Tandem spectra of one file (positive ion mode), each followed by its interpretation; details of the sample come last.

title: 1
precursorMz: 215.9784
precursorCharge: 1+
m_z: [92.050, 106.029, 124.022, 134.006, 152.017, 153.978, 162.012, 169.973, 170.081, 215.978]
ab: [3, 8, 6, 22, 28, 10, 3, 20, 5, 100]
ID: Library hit: 2-Benzothiazolesulfonic acid; C7H5NO3S2; [M+H]+; O=S(=O)(O)c1nc2ccccc2s1. Class: Benzothiazoles. tR 66 s.
Peak formulas, by exact mass: 92.050 C6H6N+; 106.029 C6H4NO+; 124.022 C6H6NS+; 134.006 C7H4NS+ (piece *c1nc2ccccc2s1); 152.017 C7H6NOS+; 153.978 C6H4NS2+; 169.973 C6H4NOS2+; 215.978 C7H6NO3S2+ (precursor)

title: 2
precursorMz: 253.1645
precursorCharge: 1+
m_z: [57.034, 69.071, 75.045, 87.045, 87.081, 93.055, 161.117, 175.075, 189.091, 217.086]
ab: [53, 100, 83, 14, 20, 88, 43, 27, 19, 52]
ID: Likely formula C11H24O6 ([M+H]+, ion C11H25O6+). Likely class: Glycerolipids. Confidence 0.95. tR 64 s.
Candidates for C11H24O6 [M+H]+, with the chance of each: CC(C)(COCC(O)CO)COCC(O)CO: 0.18; 3-[5-(2,3-dihydroxypropoxy)pentoxy]propane-1,2-diol, OCC(O)COCCCCCOCC(O)CO: 0.13; 3-[2-(2,3-dihydroxypropoxymethyl)butoxy]propane-1,2-diol, CCC(COCC(O)CO)COCC(O)CO: 0.07; none of these: 0.62
Peak formulas, by exact mass: 57.034 C3H5O+; 69.071 C5H9+; 75.045 C3H7O2+; 87.045 C4H7O2+; 87.081 C5H11O+; 93.055 C3H9O3+; 161.117 C8H17O3+

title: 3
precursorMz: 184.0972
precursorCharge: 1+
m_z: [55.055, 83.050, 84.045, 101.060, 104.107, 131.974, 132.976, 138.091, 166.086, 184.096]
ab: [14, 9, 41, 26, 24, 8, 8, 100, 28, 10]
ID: The ion is C9H14NO3+. Confidence 1.00. tR 63 s.
Peak formulas, by exact mass: 55.055 C4H7+; 83.050 C5H7O+; 84.045 C4H6NO+; 101.060 C5H9O2+; 138.091 C8H12NO+; 166.086 C9H12NO2+; 184.096 C9H14NO3+ (precursor)

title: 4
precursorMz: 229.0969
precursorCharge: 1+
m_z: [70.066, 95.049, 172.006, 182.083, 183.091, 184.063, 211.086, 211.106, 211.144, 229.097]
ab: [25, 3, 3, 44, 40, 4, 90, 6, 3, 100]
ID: Likely formula C13H12N2O2 ([M+H]+, ion C13H13N2O2+). Confidence 0.90. tR 64 s.
Candidates for C13H12N2O2 [M+H]+, with the chance of each: 2-(2-aminoanilino)benzoic acid, Nc1ccccc1Nc1ccccc1C(=O)O: 0.18; 1-(9H-pyrido[3,4-b]indol-1-yl)ethane-1,2-diol, OCC(O)c1nccc2c1[nH]c1ccccc12: 0.09; 9-amino-1,2-dihydroacridine-1,2-diol, Nc1c2c(nc3ccccc13)C=CC(O)C2O: 0.09; none of these: 0.64
Peak formulas, by exact mass: 70.066 C4H8N+; 182.083 C12H10N2+•; 183.091 C12H11N2+; 211.086 C13H11N2O+; 229.097 C13H13N2O2+ (precursor)

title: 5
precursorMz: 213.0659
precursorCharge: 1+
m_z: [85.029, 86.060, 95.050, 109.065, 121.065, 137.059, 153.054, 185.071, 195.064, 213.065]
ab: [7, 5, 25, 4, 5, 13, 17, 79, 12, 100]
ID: Likely formula C12H8N2O2 ([M+H]+, ion C12H9N2O2+). Confidence 0.87. tR 64 s.
Candidates for C12H8N2O2 [M+H]+, with the chance of each: 2-Amino-3H-phenoxazin-3-one, Nc1cc2nc3ccccc3oc-2cc1=O: 0.10; none of these: 0.90
Peak formulas, by exact mass: 85.029 C4H5O2+; 185.071 C11H9N2O+; 213.065 C12H9N2O2+ (precursor)

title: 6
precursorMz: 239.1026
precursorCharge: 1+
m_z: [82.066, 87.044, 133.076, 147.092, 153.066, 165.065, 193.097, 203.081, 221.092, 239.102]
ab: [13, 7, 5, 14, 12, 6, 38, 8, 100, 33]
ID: Likely formula C11H14N2O4 ([M+H]+, ion C11H15N2O4+). Confidence 0.94. tR 62 s.
Candidates for C11H14N2O4 [M+H]+, with the chance of each: 3-[5-(2-carboxyethyl)-6-methylpyrazin-2-yl]propanoic acid, Cc1nc(CCC(=O)O)cnc1CCC(=O)O: 0.21; O=C(O)CCCc1cnc(CCC(=O)O)cn1 (in silico): 0.07; none of these: 0.72
Peak formulas, by exact mass: 82.066 C5H8N+; 87.044 C4H7O2+; 133.076 C8H9N2+; 147.092 C9H11N2+; 153.066 C7H9N2O2+; 193.097 C10H13N2O2+; 203.081 C11H11N2O2+; 221.092 C11H13N2O3+; 239.102 C11H15N2O4+ (precursor)

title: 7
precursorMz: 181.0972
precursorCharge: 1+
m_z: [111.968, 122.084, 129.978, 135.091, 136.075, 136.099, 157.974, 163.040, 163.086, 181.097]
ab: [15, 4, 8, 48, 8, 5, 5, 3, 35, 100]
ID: The ion is C9H13N2O2+. Confidence 1.00. tR 64 s.
Peak formulas, by exact mass: 135.091 C8H11N2+; 136.075 C8H10NO+; 136.099 C8H12N2+•; 163.086 C9H11N2O+; 181.097 C9H13N2O2+ (precursor)

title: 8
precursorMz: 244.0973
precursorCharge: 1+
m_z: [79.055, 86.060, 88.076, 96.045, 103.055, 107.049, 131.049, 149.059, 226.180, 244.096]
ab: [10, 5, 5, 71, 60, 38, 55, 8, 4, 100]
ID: The ion is C14H14NO3+. Likely class: Phenylpropanoic acids. Confidence 0.94. tR 65 s.
Candidates for C14H14NO3 [M]+, with the chance of each: 2-(3-hydroxypyridin-1-ium-1-yl)-3-phenylpropanoate, O=C(O)C(Cc1ccccc1)[n+]1cccc(O)c1: 0.30; none of these: 0.70
Peak formulas, by exact mass: 79.055 C6H7+; 86.060 C4H8NO+; 96.045 C5H6NO+; 103.055 C8H7+; 107.049 C7H7O+; 131.049 C9H7O+; 149.059 C9H9O2+; 244.096 C14H14NO3+ (precursor)

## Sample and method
Organism: Solanum tuberosum
Mass spectrometer: Orbitrap
This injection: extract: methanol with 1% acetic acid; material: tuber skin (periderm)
